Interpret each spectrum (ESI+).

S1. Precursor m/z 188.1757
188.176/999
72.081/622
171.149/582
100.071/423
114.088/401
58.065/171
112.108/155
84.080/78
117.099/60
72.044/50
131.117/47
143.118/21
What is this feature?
Peaks explained: 171.149 C9H19N2O+, 72.081 C4H10N+. [M+H]+ of C9H21N3O: N8-Acetylspermidine, CC(=O)NCCCCNCCCN. Likely class: Carboximidic acids and derivatives. Estimated probability 0.96. Elutes at 2.8 min.
Ranked candidates for C9H21N3O [M+H]+: N8-Acetylspermidine, CC(=O)NCCCCNCCCN, p=0.96 | something else, p=0.04

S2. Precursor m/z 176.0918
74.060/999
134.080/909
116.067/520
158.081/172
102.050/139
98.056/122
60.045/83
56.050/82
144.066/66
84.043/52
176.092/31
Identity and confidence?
C7H14NO4+; most likely C7H13NO4 as [M+H]+. No structure assigned. Likely class: Carboxylic acids and derivatives. Estimated probability 0.99. Elutes at 3.5 min.

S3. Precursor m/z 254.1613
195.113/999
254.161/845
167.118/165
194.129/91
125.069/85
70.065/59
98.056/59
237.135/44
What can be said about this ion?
C11H20N5O2+; most likely C11H19N5O2 as [M+H]+. No structure assigned. Estimated probability 0.98. Elutes at 3.9 min.
Ranked candidates for C11H19N5O2 [M+H]+: Verpacamide A, NC(N)=NCCCC1NC(=O)C2CCCN2C1=O, p=0.43 | something else, p=0.57

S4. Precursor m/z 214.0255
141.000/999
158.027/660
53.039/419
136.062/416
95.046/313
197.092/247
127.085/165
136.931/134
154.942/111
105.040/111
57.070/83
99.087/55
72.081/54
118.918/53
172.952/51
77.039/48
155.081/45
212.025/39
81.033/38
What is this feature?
Not annotated. Elutes at 2.8 min.

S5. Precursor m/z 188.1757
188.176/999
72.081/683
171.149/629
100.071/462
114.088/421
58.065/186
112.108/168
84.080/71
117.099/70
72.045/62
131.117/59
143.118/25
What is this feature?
[M+H]+ of C9H21N3O: N8-Acetylspermidine, CC(=O)NCCCCNCCCN. Estimated probability 0.96. Elutes at 2.8 min.
Ranked candidates for C9H21N3O [M+H]+: N8-Acetylspermidine, CC(=O)NCCCCNCCCN, p=0.96 | something else, p=0.04

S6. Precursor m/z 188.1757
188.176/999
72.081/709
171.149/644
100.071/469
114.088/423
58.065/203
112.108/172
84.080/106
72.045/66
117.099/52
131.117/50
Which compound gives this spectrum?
Assigned ions: 171.149 C9H19N2O+, 72.081 C4H10N+. [M+H]+ of C9H21N3O: N8-Acetylspermidine, CC(=O)NCCCCNCCCN. Likely class: Carboximidic acids and derivatives. Estimated probability 0.96. Elutes at 3.2 min.
Ranked candidates for C9H21N3O [M+H]+: N8-Acetylspermidine, CC(=O)NCCCCNCCCN, p=0.96 | something else, p=0.04

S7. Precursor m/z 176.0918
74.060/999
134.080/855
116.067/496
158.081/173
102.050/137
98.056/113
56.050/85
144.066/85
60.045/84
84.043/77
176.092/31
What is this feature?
Peaks explained: 158.081 C7H12NO3+, 134.080 C5H12NO3+, 74.060 C3H8NO+. C7H14NO4+; most likely C7H13NO4 as [M+H]+. No structure assigned. Likely class: Carboxylic acids and derivatives. Estimated probability 0.99. Elutes at 3.6 min.

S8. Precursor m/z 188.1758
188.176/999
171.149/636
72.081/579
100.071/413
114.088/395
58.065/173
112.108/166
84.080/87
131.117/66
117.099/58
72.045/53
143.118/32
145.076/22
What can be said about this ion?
[M+H]+ of C9H21N3O: N8-Acetylspermidine, CC(=O)NCCCCNCCCN. Likely class: Carboximidic acids and derivatives. Estimated probability 0.96. Elutes at 3.7 min.
Ranked candidates for C9H21N3O [M+H]+: N8-Acetylspermidine, CC(=O)NCCCCNCCCN, p=0.96 | something else, p=0.04

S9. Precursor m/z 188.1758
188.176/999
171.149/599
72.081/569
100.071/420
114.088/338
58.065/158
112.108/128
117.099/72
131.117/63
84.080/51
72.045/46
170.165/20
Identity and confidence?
Peaks explained: 171.149 C9H19N2O+, 131.117 C6H15N2O+, 84.080 C5H10N+, 72.081 C4H10N+, 72.045 C3H6NO+, 58.065 C3H8N+. [M+H]+ of C9H21N3O: N8-Acetylspermidine, CC(=O)NCCCCNCCCN. Likely class: Carboximidic acids and derivatives. Estimated probability 0.96. Elutes at 3.0 min.
Ranked candidates for C9H21N3O [M+H]+: N8-Acetylspermidine, CC(=O)NCCCCNCCCN, p=0.96 | something else, p=0.04

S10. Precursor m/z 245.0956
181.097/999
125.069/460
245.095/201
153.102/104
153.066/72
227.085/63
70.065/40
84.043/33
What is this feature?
C10H17N2O3S+; most likely C10H16N2O3S as [M+H]+. No structure assigned. Estimated probability 0.98. Elutes at 3.9 min.
Ranked candidates for C10H16N2O3S [M+H]+: Cyclo(L-Pro-OMet), C[S+]([O-])CCC1NC(=O)C2CCCN2C1=O, p=0.49 | something else, p=0.51

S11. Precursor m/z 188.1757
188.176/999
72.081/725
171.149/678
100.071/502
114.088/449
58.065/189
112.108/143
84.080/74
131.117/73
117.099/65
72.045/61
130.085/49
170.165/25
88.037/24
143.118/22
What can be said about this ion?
[M+H]+ of C9H21N3O: N8-Acetylspermidine, CC(=O)NCCCCNCCCN. Likely class: Carboximidic acids and derivatives. Estimated probability 0.96. Elutes at 3.2 min.
Ranked candidates for C9H21N3O [M+H]+: N8-Acetylspermidine, CC(=O)NCCCCNCCCN, p=0.96 | something else, p=0.04

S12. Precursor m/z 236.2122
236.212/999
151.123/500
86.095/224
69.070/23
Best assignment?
Composition C14H26N3+; not identified further. Estimated probability 0.99. Elutes at 3.1 min.

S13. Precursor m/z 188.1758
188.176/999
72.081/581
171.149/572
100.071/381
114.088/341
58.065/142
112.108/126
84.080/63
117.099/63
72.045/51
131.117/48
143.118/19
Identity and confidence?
Fragments: 171.149 C9H19N2O+, 131.117 C6H15N2O+, 84.080 C5H10N+, 72.081 C4H10N+, 72.045 C3H6NO+, 58.065 C3H8N+. [M+H]+ of C9H21N3O: N8-Acetylspermidine, CC(=O)NCCCCNCCCN. Estimated probability 0.96. Elutes at 3.1 min.
Ranked candidates for C9H21N3O [M+H]+: N8-Acetylspermidine, CC(=O)NCCCCNCCCN, p=0.96 | something else, p=0.04

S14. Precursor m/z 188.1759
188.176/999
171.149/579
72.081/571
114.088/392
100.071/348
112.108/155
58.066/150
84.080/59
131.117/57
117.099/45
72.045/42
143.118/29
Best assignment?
[M+H]+ of C9H21N3O: N8-Acetylspermidine, CC(=O)NCCCCNCCCN. Likely class: Carboximidic acids and derivatives. Estimated probability 0.96. Elutes at 3.9 min.
Ranked candidates for C9H21N3O [M+H]+: N8-Acetylspermidine, CC(=O)NCCCCNCCCN, p=0.96 | something else, p=0.04

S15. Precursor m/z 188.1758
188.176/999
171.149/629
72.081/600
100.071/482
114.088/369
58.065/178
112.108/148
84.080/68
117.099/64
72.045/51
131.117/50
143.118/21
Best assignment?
Fragments: 171.149 C9H19N2O+, 84.080 C5H10N+, 72.081 C4H10N+, 58.065 C3H8N+. [M+H]+ of C9H21N3O: N8-Acetylspermidine, CC(=O)NCCCCNCCCN. Likely class: Carboximidic acids and derivatives. Estimated probability 0.96. Elutes at 2.9 min.
Ranked candidates for C9H21N3O [M+H]+: N8-Acetylspermidine, CC(=O)NCCCCNCCCN, p=0.96 | something else, p=0.04

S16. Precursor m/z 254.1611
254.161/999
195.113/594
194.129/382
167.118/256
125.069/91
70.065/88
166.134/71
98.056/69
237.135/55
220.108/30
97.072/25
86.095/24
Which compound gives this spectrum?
C11H20N5O2+; most likely C11H19N5O2 as [M+H]+. No structure assigned. Likely class: Carboxylic acids and derivatives. Estimated probability 0.97. Elutes at 2.8 min.
Ranked candidates for C11H19N5O2 [M+H]+: Verpacamide A, NC(N)=NCCCC1NC(=O)C2CCCN2C1=O, p=0.36 | something else, p=0.64

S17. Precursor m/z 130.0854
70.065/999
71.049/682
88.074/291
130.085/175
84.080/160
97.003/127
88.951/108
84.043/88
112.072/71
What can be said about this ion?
Assigned ions: 84.080 C5H10N+, 84.043 C4H6NO+, 71.049 C4H7O+, 70.065 C4H8N+. Composition C6H12NO2+; not identified further. Estimated probability 0.91. Elutes at 3.8 min.
Ranked candidates for C6H11NO2 [M+H]+: 4-Acetamidobutanal, CC(=O)NCCCC=O, p=0.10 | 1-(2-hydroxypyrrolidin-1-yl)ethanone, CC(=O)N1CCCC1O, p=0.06 | (2,4-dimethyl-5H-1,3-oxazol-4-yl)methanol, CC1=NC(C)(CO)CO1, p=0.05 | something else, p=0.79

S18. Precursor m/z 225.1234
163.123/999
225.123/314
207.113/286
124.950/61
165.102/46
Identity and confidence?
C11H17N2O3+; most likely C11H16N2O3 as [M+H]+. No structure assigned. Estimated probability 0.95. Elutes at 3.4 min.

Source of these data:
Source: Caenorhabditis elegans
Instrument: Q Exactive HF
Sample metadata: material: spent medium (exo-metabolome); genotype: cest-33 mutant; method: positive ion mode
Data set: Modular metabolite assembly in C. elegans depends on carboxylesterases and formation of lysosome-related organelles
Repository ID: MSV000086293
